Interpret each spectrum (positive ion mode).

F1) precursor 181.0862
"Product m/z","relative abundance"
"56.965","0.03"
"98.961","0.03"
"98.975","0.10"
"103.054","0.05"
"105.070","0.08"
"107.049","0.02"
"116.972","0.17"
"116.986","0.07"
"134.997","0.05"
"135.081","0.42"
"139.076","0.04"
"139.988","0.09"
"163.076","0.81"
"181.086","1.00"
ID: Tentative: 1-acetyl-2,4-dimethoxybenzene (C10H12O3, [M+H]+), C(C)(=O)c1ccc(OC)cc1OC, or a close isomer. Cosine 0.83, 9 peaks. Eluted at 7.4 min.
Annotated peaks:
  181.086: precursor
  163.076: C10H11O2+ (H2O lost)
  139.076: C8H11O2+ (C2H2O lost)
  135.081: C9H11O+ (CH2O2 lost)
  107.049: C7H7O+ (C3H6O2 lost)
  105.070: C8H9+ (C2H4O3 lost)
  103.054: C8H7+ (C2H6O3 lost)

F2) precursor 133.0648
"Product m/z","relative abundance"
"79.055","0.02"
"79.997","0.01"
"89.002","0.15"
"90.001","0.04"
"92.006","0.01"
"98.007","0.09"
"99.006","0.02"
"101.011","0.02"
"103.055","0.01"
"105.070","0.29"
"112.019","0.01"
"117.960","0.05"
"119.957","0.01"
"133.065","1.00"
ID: Composition C9H9O+; not identified further. Eluted at 7.9 min.
Annotated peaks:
  133.065: precursor
  105.070: C8H9+ (CO lost)
  79.055: C6H7+ (C3H2O lost)

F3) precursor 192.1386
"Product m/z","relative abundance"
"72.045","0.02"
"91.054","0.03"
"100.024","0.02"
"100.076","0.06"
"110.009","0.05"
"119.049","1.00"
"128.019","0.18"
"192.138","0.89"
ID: Composition C12H18NO+; not identified further. Likely class: Benzene and substituted derivatives. Eluted at 8.1 min.
Annotated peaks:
  192.138: precursor
  119.049: C8H7O+ (C4H11N lost)
  100.076: C5H10NO+ (C7H8 lost)

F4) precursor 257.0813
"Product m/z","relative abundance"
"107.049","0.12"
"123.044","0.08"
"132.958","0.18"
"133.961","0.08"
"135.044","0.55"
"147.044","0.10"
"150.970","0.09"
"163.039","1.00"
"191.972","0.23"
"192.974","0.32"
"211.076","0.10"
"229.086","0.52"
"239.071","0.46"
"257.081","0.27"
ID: Likely formula C15H12O4 ([M+H]+, ion C15H13O4+). Eluted at 8.1 min.
Chance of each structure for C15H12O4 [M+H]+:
  5-hydroxy-3-(4-hydroxyphenyl)-2,3-dihydrochromen-4-one, O=C1c2c(O)cccc2OCC1c1ccc(O)cc1, p=0.07
  2-Dehydro-O-desmethylangolensin, C=C(C(=O)c1ccc(O)cc1O)c1ccc(O)cc1, p=0.05
  other, p=0.88
Annotated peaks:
  257.081: precursor
  239.071: C15H11O3+ (H2O lost)
  229.086: C14H13O3+ (CO lost)
  211.076: C14H11O2+ (CH2O2 lost)
  163.039: C9H7O3+ (C6H6O lost)
  147.044: C9H7O2+ (C6H6O2 lost)
  135.044: C8H7O2+ (C7H6O2 lost)
  123.044: C7H7O2+ (C8H6O2 lost)
  107.049: C7H7O+ (C8H6O3 lost)

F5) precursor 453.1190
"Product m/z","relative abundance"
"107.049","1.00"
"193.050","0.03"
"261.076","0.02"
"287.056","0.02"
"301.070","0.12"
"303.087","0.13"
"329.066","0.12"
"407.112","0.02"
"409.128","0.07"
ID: Composition C24H21O9+; not identified further. Eluted at 8.7 min.
Annotated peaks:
  409.128: C23H21O7+ (CO2 lost)
  329.066: C17H13O7+ (C7H8O2 lost)
  303.087: C16H15O6+ (C8H6O3 lost)
  301.070: C16H13O6+ (C8H8O3 lost)
  107.049: C7H7O+

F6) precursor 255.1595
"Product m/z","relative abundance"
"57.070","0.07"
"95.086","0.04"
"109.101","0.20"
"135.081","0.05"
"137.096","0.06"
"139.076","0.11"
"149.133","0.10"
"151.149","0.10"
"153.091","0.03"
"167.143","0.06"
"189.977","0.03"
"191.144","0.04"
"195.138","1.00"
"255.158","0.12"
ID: Composition C14H23O4+; not identified further. Eluted at 8.8 min.
Annotated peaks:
  255.158: precursor
  195.138: C12H19O2+ (C2H4O2 lost)
  167.143: C11H19O+ (C3H4O3 lost)
  151.149: C11H19+ (C3H4O4 lost)
  149.133: C11H17+ (C3H6O4 lost)
  139.076: C8H11O2+ (C6H12O2 lost)
  137.096: C9H13O+ (C5H10O3 lost)
  135.081: C9H11O+ (C5H12O3 lost)
  109.101: C8H13+ (C6H10O4 lost)
  57.070: C4H9+ (C10H14O4 lost)

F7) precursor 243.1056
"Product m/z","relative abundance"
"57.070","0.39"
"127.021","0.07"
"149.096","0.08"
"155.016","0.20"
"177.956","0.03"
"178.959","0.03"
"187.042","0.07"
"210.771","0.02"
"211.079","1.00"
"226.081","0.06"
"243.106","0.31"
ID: Best ion formula, uncertain: C12H19O3S+. Eluted at 9.5 min.
Annotated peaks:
  243.106: precursor
  211.079: C11H15O2S+ (CH4O lost)
  187.042: C8H11O3S+ (C4H8 lost)
  155.016: C7H7O2S+ (C5H12O lost)
  149.096: C10H13O+ (C2H6O2S lost)
  127.021: C6H7OS+ (C6H12O2 lost)
  57.070: C4H9+ (C8H10O3S lost)

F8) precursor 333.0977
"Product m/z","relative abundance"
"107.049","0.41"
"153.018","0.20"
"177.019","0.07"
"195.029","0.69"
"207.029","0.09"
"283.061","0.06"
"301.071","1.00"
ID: Likely formula C17H16O7 ([M+H]+, ion C17H17O7+). Eluted at 10.2 min.
Annotated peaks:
  301.071: C16H13O6+ (CH4O lost)
  283.061: C16H11O5+ (CH6O2 lost)
  207.029: C10H7O5+ (C7H10O2 lost)
  195.029: C9H7O5+ (C8H10O2 lost)
  177.019: C9H5O4+ (C8H12O3 lost)
  153.018: C7H5O4+ (C10H12O3 lost)
  107.049: C7H7O+

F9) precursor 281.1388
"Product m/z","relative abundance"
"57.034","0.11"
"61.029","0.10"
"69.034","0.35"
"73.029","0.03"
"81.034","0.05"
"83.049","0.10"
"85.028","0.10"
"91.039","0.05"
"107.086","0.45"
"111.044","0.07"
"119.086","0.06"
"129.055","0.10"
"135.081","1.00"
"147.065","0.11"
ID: Composition C15H21O5+; not identified further. Eluted at 10.3 min.
Chance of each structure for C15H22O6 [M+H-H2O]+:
  Cc1ccc(C2OC(CO)C(O)C(C(O)CO)O2)cc1C, p=0.27
  Cc1ccc(C2OCC(O)C(C(O)C(O)CO)O2)cc1C, p=0.09
  Cc1ccc(C2OCC(O)C(C(O)C(O)CO)O2)c(C)c1, p=0.07
  other, p=0.57
Annotated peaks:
  147.065: C6H11O4+ (C9H10O lost)
  135.081: C9H11O+ (C6H10O4 lost)
  129.055: C6H9O3+ (C9H12O2 lost)
  119.086: C9H11+ (C6H10O5 lost)
  111.044: C6H7O2+ (C9H14O3 lost)
  107.086: C8H11+ (C7H10O5 lost)
  91.039: C3H7O3+ (C12H14O2 lost)
  85.028: C4H5O2+ (C11H16O3 lost)
  83.049: C5H7O+ (C10H14O4 lost)
  81.034: C5H5O+
  69.034: C4H5O+
  61.029: C2H5O2+
  57.034: C3H5O+

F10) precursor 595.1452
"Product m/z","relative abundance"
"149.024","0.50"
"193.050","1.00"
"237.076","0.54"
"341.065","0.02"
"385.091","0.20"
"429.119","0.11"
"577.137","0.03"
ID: Composition C30H27O13+; not identified further. Eluted at 10.3 min.
Annotated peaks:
  429.119: C22H21O9+ (C8H6O4 lost)
  385.091: C20H17O8+
  237.076: C12H13O5+
  193.050: C10H9O4+
  149.024: C8H5O3+

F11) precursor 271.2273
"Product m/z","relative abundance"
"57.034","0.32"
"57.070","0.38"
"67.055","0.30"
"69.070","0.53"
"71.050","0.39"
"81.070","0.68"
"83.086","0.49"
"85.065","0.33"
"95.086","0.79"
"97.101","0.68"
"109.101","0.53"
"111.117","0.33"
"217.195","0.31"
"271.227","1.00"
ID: Composition C16H31O3+; not identified further. Eluted at 11.1 min.
Annotated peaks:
  271.227: precursor
  217.195: C16H25+ (3 H2O lost)
  111.117: C8H15+ (C8H16O3 lost)
  109.101: C8H13+ (C8H18O3 lost)
  97.101: C7H13+ (C9H18O3 lost)
  95.086: C7H11+ (C9H20O3 lost)
  85.065: C5H9O+ (C11H22O2 lost)
  83.086: C6H11+ (C10H20O3 lost)
  81.070: C6H9+ (C10H22O3 lost)
  71.050: C4H7O+
  69.070: C5H9+
  67.055: C5H7+
  57.070: C4H9+
  57.034: C3H5O+

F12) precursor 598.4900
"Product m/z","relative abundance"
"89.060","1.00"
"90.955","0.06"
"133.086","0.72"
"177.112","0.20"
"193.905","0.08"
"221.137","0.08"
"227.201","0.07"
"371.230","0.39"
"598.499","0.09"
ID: Likely formula C31H64O9 ([M+NH4]+, ion C31H68NO9+). Eluted at 11.6 min.
Chance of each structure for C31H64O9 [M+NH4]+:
  CCCCCCCCCCCCCCCOCCOCCOCCOCCOCCOCCOCCOCCO, p=0.26
  CCCCCCCCCCCCCC(C)OCCOCCOCCOCCOCCOCCOCCOCCO (in silico), p=0.05
  CC(C)CCCC(C)CCCC(C)CCOCCOCCOCCOCCOCCOCCOCCOCCO, p=0.04
  other, p=0.65
Annotated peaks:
  227.201: C14H27O2+

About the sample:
Organism: Gordonibacter urolithinfaciens
Mass spectrometer: Q Exactive
Extract: methanol-water 1:1
Material: bacterial culture
Time: 120 h
Medium: PBS 1x enriched with chemical compounds
Method: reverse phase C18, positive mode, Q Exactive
Setting: anaerobic
Study: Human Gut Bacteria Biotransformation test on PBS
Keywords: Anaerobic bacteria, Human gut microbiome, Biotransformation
